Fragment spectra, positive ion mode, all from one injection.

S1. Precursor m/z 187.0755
55.018, 5 "C3H3O+"
84.960, 2
91.054, 3 "C7H7+"
131.049, 4 "C9H7O+"
131.086, 26 "C10H11+"
141.070, 13 "C11H9+"
144.057, 12 "C10H8O+•"
145.065, 12 "C10H9O+"
159.081, 53 "C11H11O+"
169.064, 27 "C12H9O+"
169.076, 4
187.075, 100 "C12H11O2+ precursor"
Call: Composition C12H11O2+; not identified further. (p = 1.00). Eluted at 5.9 min.

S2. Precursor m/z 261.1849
183.002, 7
215.027, 9
215.180, 100 "C16H23+"
243.023, 36
261.185, 32 "C17H25O2+ precursor"
Call: Composition C17H25O2+; not identified further. (p = 1.00). Eluted at 5.4 min.

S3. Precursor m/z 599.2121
79.054, 16 "C6H7+"
91.054, 6 "C7H7+"
93.070, 67 "C7H9+"
105.070, 5 "C8H9+"
107.086, 10 "C8H11+"
121.101, 59 "C9H13+"
131.086, 5 "C10H11+"
149.096, 16 "C10H13O+"
283.060, 18 "C16H11O5+"
295.060, 16 "C17H11O5+"
313.071, 100 "C17H13O6+"
325.071, 9 "C18H13O6+"
337.071, 11 "C19H13O6+"
361.071, 5 "C21H13O6+"
379.081, 6 "C21H15O7+"
415.103, 4 "C21H19O9+"
Call: Ion C31H35O12+, likely [M+H]+ of C31H34O12; structure open. Likely class: Flavonoids. (p = 0.99). Eluted at 5.1 min.
Ranked candidates for C31H34O12 [M+H]+: C=CC(C)(O)CCC=C(C)C(=O)OCC1OC(c2c(O)cc(O)c3c(=O)cc(-c4ccc(O)cc4)oc23)C(O)C(O)C1O, p=45%; C=CC(C)(O)CCC=C(C)C(=O)OCC1OC(c2c(O)cc3oc(-c4ccc(O)cc4)cc(=O)c3c2O)C(O)C(O)C1O, p=10%; none of these, p=45%

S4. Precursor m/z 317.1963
57.070, 14 "C4H9+"
59.050, 4 "C3H7O+"
67.055, 8 "C5H7+"
69.034, 22 "C4H5O+"
69.070, 41 "C5H9+"
71.086, 20 "C5H11+"
81.034, 19 "C5H5O+"
81.070, 100 "C6H9+"
85.029, 23 "C4H5O2+"
85.101, 10 "C6H13+"
95.086, 48 "C7H11+"
97.028, 16 "C5H5O2+"
99.044, 5 "C5H7O2+"
99.080, 6 "C6H11O+"
109.028, 16 "C6H5O2+"
111.117, 6 "C8H15+"
127.039, 19 "C6H7O3+"
137.132, 31 "C10H17+"
155.143, 5 "C10H19O+"
299.185, 5 "C16H27O5+"
Call: Composition C16H29O6+; not identified further. (p = 0.99). Eluted at 5.6 min.

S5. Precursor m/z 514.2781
54.989, 5
122.013, 6
236.090, 47 "C10H15NNaO4+"
254.099, 10 "C10H17NNaO5+"
265.885, 6
286.712, 5
293.217, 5
299.185, 6 "C16H27O5+"
301.176, 5 "C17H26NaO3+"
310.913, 6
346.199, 100 "C18H29NNaO4+"
425.192, 6 "C23H30NaO6+"
514.277, 81 "C27H41NNaO7+ precursor"
Call: Ion C27H41NNaO7+, likely [M+Na]+ of C27H41NO7; structure open. (p = 0.91). Eluted at 6.0 min.

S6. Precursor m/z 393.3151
95.085, 26 "C7H11+"
107.085, 18 "C8H11+"
109.101, 20 "C8H13+"
119.085, 21 "C9H11+"
121.101, 19 "C9H13+"
133.101, 12 "C10H13+"
135.081, 18 "C9H11O+"
145.101, 25 "C11H13+"
147.117, 12 "C11H15+"
149.133, 17 "C11H17+"
159.117, 16 "C12H15+"
161.133, 15 "C12H17+"
163.148, 33 "C12H19+"
173.132, 13 "C13H17+"
175.148, 22 "C13H19+"
177.164, 23 "C13H21+"
185.132, 18 "C14H17+"
187.148, 100 "C14H19+"
189.164, 20 "C14H21+"
199.148, 15 "C15H19+"
201.164, 28 "C15H21+"
203.143, 30 "C14H19O+"
203.180, 20 "C15H23+"
215.143, 11 "C15H19O+"
219.174, 26 "C15H23O+"
243.174, 13 "C17H23O+"
375.306, 29 "C28H39+"
393.315, 94 "C28H41O+ precursor"
Call: Composition C28H41O+; not identified further. (p = 0.98). Eluted at 5.4 min.

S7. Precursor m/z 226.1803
55.055, 15 "C4H7+"
57.070, 14 "C4H9+"
67.055, 15 "C5H7+"
69.070, 18 "C5H9+"
71.086, 8 "C5H11+"
79.055, 8 "C6H7+"
81.070, 42 "C6H9+"
83.086, 40 "C6H11+"
93.070, 15 "C7H9+"
95.086, 32 "C7H11+"
97.065, 7 "C6H9O+"
97.101, 27 "C7H13+"
100.076, 8 "C5H10NO+"
107.086, 29 "C8H11+"
109.101, 7 "C8H13+"
110.096, 7 "C7H12N+"
111.081, 13 "C7H11O+"
121.101, 25 "C9H13+"
124.112, 12 "C8H14N+"
135.117, 7 "C10H15+"
138.128, 7 "C9H16N+"
163.148, 43 "C12H19+"
173.133, 11
180.175, 99 "C12H22N+"
181.158, 13 "C12H21O+"
198.186, 13
208.170, 13
226.180, 100 "C13H24NO2+ precursor"
Call: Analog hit: FA 13:1;O2 | [M+H-H2O]+ | delta -0.9840 | +HN -O. (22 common, 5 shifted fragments) That gives C13H24NO2+. Likely change: O replaced by NH (such as acid to amide). Treat the relationship as a lead only. Eluted at 5.2 min.

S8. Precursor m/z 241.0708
84.960, 8
149.060, 5 "C9H9O2+"
163.039, 5 "C9H7O3+"
177.055, 15 "C10H9O3+"
180.042, 20 "C9H8O4+•"
180.984, 9
191.034, 5 "C10H7O4+"
195.065, 100 "C10H11O4+"
223.060, 61 "C11H11O5+"
241.071, 12 "C11H13O6+ precursor"
Call: Ion C11H13O6+, likely [M+H]+ of C11H12O6; structure open. (p = 0.95). Eluted at 5.5 min.

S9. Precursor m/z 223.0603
149.060, 8 "C9H9O2+"
163.039, 9 "C9H7O3+"
177.055, 19 "C10H9O3+"
180.042, 36 "C9H8O4+•"
191.034, 9 "C10H7O4+"
195.065, 87 "C10H11O4+"
208.037, 96 "C10H8O5+•"
223.060, 100 "C11H11O5+ precursor"
Call: Composition C11H11O5+; not identified further. (p = 1.00) May be an in-source fragment of S8. Eluted at 5.4 min.

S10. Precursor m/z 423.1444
88.903, 4
120.080, 5
121.028, 12 "C7H5O2+"
131.049, 6 "C9H7O+"
155.086, 6
173.096, 100 "C12H13O+"
203.034, 19 "C11H7O4+"
217.048, 4
258.104, 4
259.075, 5 "C18H11O2+"
275.070, 5 "C18H11O3+"
287.071, 7 "C19H11O3+"
289.121, 11 "C20H17O2+"
301.124, 9
317.118, 67 "C21H17O3+"
329.116, 38 "C22H17O3+"
335.129, 11 "C21H19O4+"
345.112, 41 "C22H17O4+"
363.124, 5 "C22H19O5+"
391.118, 14
Call: Neutral formula C24H24O8 ([M+H-H2O]+); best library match Butyrolactone III, SMILES COC(=O)C1(Cc2ccc(O)c(CC3OC3(C)C)c2)OC(=O)C(O)=C1c1ccc(O)cc1. Compound class: Lipids and lipid-like molecules / Fatty Acyls. Eluted at 6.0 min.

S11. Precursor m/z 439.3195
81.070, 13 "C6H9+"
95.085, 27 "C7H11+"
105.070, 12 "C8H9+"
107.085, 21 "C8H11+"
109.101, 15 "C8H13+"
119.085, 26 "C9H11+"
121.101, 17 "C9H13+"
133.102, 22 "C10H13+"
145.101, 21 "C11H13+"
147.116, 22 "C11H15+"
149.133, 19 "C11H17+"
161.096, 14
161.133, 25 "C12H17+"
163.148, 18 "C12H19+"
173.132, 15 "C13H17+"
175.148, 31 "C13H19+"
177.163, 26 "C13H21+"
185.133, 15 "C14H17+"
187.148, 57 "C14H19+"
189.127, 21
189.164, 42 "C14H21+"
191.143, 19 "C13H19O+"
201.164, 25 "C15H21+"
203.143, 14
203.179, 62 "C15H23+"
375.305, 13
393.315, 31 "C28H41O+"
439.315, 100
Call: Level 3: related to the [M+H]+ ion of 3-Hydroxy-11-ursen-28,13-olide, CC1CCC23CCC4(C)C5(C)CCC6C(C)(C)C(O)CCC6(C)C5C=CC4(OC2=O)C3C1C, with -CH4 (-16.0313 Da). (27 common, 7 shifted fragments) Formula C29H42O3, [M+H]+. Treat the relationship as a lead only. Eluted at 5.3 min.

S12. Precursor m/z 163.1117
84.960, 64
102.970, 15
107.049, 100 "C7H7O+"
120.981, 7
135.080, 44 "C9H11O+"
163.112, 22 "C11H15O+ precursor"
Call: Composition C11H15O+; not identified further. (p = 0.99). Eluted at 5.0 min.

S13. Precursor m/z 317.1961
57.070, 14 "C4H9+"
59.050, 4 "C3H7O+"
61.029, 5 "C2H5O2+"
67.055, 4 "C5H7+"
69.034, 50 "C4H5O+"
69.070, 44 "C5H9+"
71.049, 8 "C4H7O+"
71.086, 17 "C5H11+"
81.034, 22 "C5H5O+"
81.070, 100 "C6H9+"
85.028, 49 "C4H5O2+"
85.101, 11 "C6H13+"
95.086, 45 "C7H11+"
97.028, 72 "C5H5O2+"
99.044, 14 "C5H7O2+"
99.081, 9 "C6H11O+"
109.028, 15 "C6H5O2+"
111.116, 10 "C8H15+"
115.040, 5
127.030, 5
127.039, 21 "C6H7O3+"
137.133, 46 "C10H17+"
144.126, 5
145.050, 13 "C6H9O4+"
155.143, 10 "C10H19O+"
157.065, 12 "C11H9O+"
299.184, 8 "C16H27O5+"
Call: Ion C16H29O6+, likely [M+H]+ of C16H28O6; structure open. (p = 0.86). Eluted at 5.3 min.

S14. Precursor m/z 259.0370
153.010, 6 "C8H6ClO+"
177.055, 6 "C10H9O3+"
181.005, 21 "C9H6ClO2+"
213.031, 29 "C10H10ClO3+"
226.003, 6
241.026, 100 "C11H10ClO4+"
259.037, 47 "C11H12ClO5+ precursor"
Call: Ion C11H12ClO5+, likely [M+H]+ of C11H11ClO5; structure open. Likely class: Benzopyrans. (p = 0.95). Eluted at 5.3 min.
Ranked candidates for C11H11ClO5 [M+H]+: COc1cc2c(c(O)c1Cl)C(=O)OC(C)C2O, p=6%; 5-chloro-4-hydroxy-6-methoxymellein, COc1cc(O)c2c(c1Cl)C(O)C(C)OC2=O, p=5%; none of these, p=89%

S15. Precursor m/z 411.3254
81.070, 30 "C6H9+"
95.086, 76 "C7H11+"
105.070, 27 "C8H9+"
107.086, 55 "C8H11+"
109.101, 47 "C8H13+"
119.086, 34 "C9H11+"
121.101, 48 "C9H13+"
123.117, 35 "C9H15+"
133.101, 35 "C10H13+"
135.117, 32 "C10H15+"
137.060, 73 "C8H9O2+"
145.101, 27 "C11H13+"
147.117, 25 "C11H15+"
149.133, 57 "C11H17+"
161.133, 41 "C12H17+"
163.148, 67 "C12H19+"
175.148, 55 "C13H19+"
177.091, 69 "C11H13O2+"
177.163, 40 "C13H21+"
187.148, 100 "C14H19+"
189.164, 45 "C14H21+"
201.163, 42 "C15H21+"
203.180, 70 "C15H23+"
205.123, 44 "C13H17O2+"
215.180, 23 "C16H23+"
229.194, 26 "C17H25+"
393.315, 25 "C28H41O+"
411.326, 97 "C28H43O2+ precursor"
Call: Composition C28H43O2+; not identified further. (p = 0.99). Eluted at 5.4 min.

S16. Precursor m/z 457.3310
81.070, 20 "C6H9+"
95.086, 49 "C7H11+"
105.070, 21 "C8H9+"
107.086, 44 "C8H11+"
109.101, 28 "C8H13+"
119.085, 45 "C9H11+"
121.101, 58 "C9H13+"
123.117, 16 "C9H15+"
133.101, 38 "C10H13+"
135.117, 30 "C10H15+"
145.101, 32 "C11H13+"
147.117, 34 "C11H15+"
149.133, 55 "C11H17+"
159.117, 20 "C12H15+"
161.132, 31 "C12H17+"
163.148, 51 "C12H19+"
173.132, 21 "C13H17+"
175.148, 44 "C13H19+"
177.164, 50 "C13H21+"
187.148, 100 "C14H19+"
189.164, 82 "C14H21+"
191.143, 17 "C13H19O+"
201.164, 63 "C15H21+"
203.179, 86 "C15H23+"
205.159, 32 "C14H21O+"
393.315, 30
411.326, 31 "C28H43O2+"
457.331, 28 "C29H45O4+ precursor"
Call: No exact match. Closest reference: 3-Hydroxy-11-ursen-28,13-olide, CC1CCC23CCC4(C)C5(C)CCC6C(C)(C)C(O)CCC6(C)C5C=CC4(OC2=O)C3C1C ([M+H]+ 455.3520), shifted by +1.9793 (+O -CH2). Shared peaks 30, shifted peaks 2. Ion C29H45O4+, neutral C29H44O4. Treat the relationship as a lead only. Eluted at 5.4 min.

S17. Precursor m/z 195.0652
107.049, 2 "C7H7O+"
131.049, 3 "C9H7O+"
135.044, 4 "C8H7O2+"
136.048, 3
149.060, 10 "C9H9O2+"
152.046, 4
163.039, 6 "C9H7O3+"
177.055, 21 "C10H9O3+"
180.042, 42 "C9H8O4+•"
181.015, 5
195.065, 100 "C10H11O4+ precursor"
Call: Composition C10H11O4+; not identified further. (p = 1.00). Eluted at 5.5 min.

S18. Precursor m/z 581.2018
79.054, 15 "C6H7+"
91.054, 7 "C7H7+"
93.070, 68 "C7H9+"
107.086, 13 "C8H11+"
121.101, 59 "C9H13+"
149.096, 17 "C10H13O+"
283.060, 22 "C16H11O5+"
295.060, 17 "C17H11O5+"
307.060, 5 "C18H11O5+"
313.071, 100 "C17H13O6+"
325.071, 17 "C18H13O6+"
337.072, 14 "C19H13O6+"
349.072, 7 "C20H13O6+"
361.072, 7 "C21H13O6+"
379.080, 7
415.103, 6 "C21H19O9+"
Call: Best ion formula, uncertain: C31H33O11+. Likely class: Flavonoids. (p = 0.88). Eluted at 5.1 min.
Ranked candidates for C31H34O12 [M+H-H2O]+: C=CC(C)(O)CCC=C(C)C(=O)OCC1OC(c2c(O)cc(O)c3c(=O)cc(-c4ccc(O)cc4)oc23)C(O)C(O)C1O, p=30%; C=CC(C)(O)CCC=C(C)C(=O)OCC1OC(c2c(O)cc3oc(-c4ccc(O)cc4)cc(=O)c3c2O)C(O)C(O)C1O, p=11%; none of these, p=59%

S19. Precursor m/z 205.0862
55.018, 6 "C3H3O+"
85.029, 25 "C4H5O2+"
107.049, 16 "C7H7O+"
119.049, 4 "C8H7O+"
131.086, 26 "C10H11+"
141.070, 15 "C11H9+"
144.057, 12 "C10H8O+•"
145.065, 19 "C10H9O+"
147.044, 47 "C9H7O2+"
159.081, 76 "C11H11O+"
163.075, 8 "C10H11O2+"
169.065, 37 "C12H9O+"
187.075, 100 "C12H11O2+"
205.086, 86 "C12H13O3+ precursor"
Call: Ion C12H13O3+, likely [M+H]+ of C12H12O3; structure open. (p = 0.89). Eluted at 5.8 min.

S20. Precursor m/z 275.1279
79.054, 26 "C6H7+"
81.070, 18 "C6H9+"
83.049, 45 "C5H7O+"
91.054, 31 "C7H7+"
93.070, 45 "C7H9+"
95.049, 100 "C6H7O+"
97.065, 17 "C6H9O+"
107.049, 21 "C7H7O+"
117.070, 19 "C9H9+"
121.065, 56 "C8H9O+"
135.081, 31 "C9H11O+"
139.039, 90 "C7H7O3+"
139.075, 30 "C8H11O2+"
145.065, 20 "C10H9O+"
151.075, 44 "C9H11O2+"
155.071, 29 "C8H11O3+"
163.075, 27 "C10H11O2+"
165.055, 32 "C9H9O3+"
167.070, 77 "C9H11O3+"
177.054, 19 "C10H9O3+"
179.071, 52 "C10H11O3+"
180.078, 20 "C10H12O3+•"
191.070, 20 "C11H11O3+"
193.086, 24 "C11H13O3+"
195.065, 91 "C10H11O4+"
229.123, 17 "C15H17O2+"
257.117, 24 "C16H17O3+"
275.128, 70 "C16H19O4+ precursor"
Call: Composition C16H19O4+; not identified further. (p = 0.99). Eluted at 5.5 min.

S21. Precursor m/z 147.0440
91.054, 38 "C7H7+"
119.049, 100 "C8H7O+"
124.015, 12
147.044, 77 "C9H7O2+ precursor"
Call: Composition C9H7O2+; not identified further. (p = 1.00). Eluted at 5.2 min.

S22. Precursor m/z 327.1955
81.070, 37 "C6H9+"
85.065, 12 "C5H9O+"
93.070, 23 "C7H9+"
105.070, 19 "C8H9+"
109.065, 10 "C7H9O+"
119.085, 12 "C9H11+"
123.081, 10 "C8H11O+"
131.086, 11 "C10H11+"
145.101, 19 "C11H13+"
157.101, 18 "C12H13+"
169.101, 12 "C13H13+"
197.132, 16 "C15H17+"
207.116, 12 "C16H15+"
209.132, 9 "C16H17+"
215.143, 45 "C15H19O+"
221.132, 11 "C17H17+"
235.133, 12 "C14H19O3+"
239.180, 10 "C18H23+"
247.148, 17 "C19H19+"
249.163, 26 "C19H21+"
251.142, 9 "C18H19O+"
263.180, 10 "C20H23+"
267.174, 24 "C19H23O+"
281.190, 39 "C20H25O+"
291.175, 27 "C21H23O+"
299.200, 14 "C20H27O2+"
309.185, 82 "C21H25O2+"
327.195, 100 "C21H27O3+ precursor"
Call: Composition C21H27O3+; not identified further. (p = 0.99). Eluted at 5.2 min.

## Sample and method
Mass spectrometer: Q Exactive
Study design: A library of natural product samples arranged in multi-well plates was profiled by LC-MS/MS in positive mode on a Q Exactive for GNPS spectral library building. No treatment comparison is designed.
Preparation in this study: Natural product library plates analysed by LC-MS/MS, Q Exactive, positive ionisation mode.
Material: natural product library plate
Method: Q Exactive, positive mode
Study: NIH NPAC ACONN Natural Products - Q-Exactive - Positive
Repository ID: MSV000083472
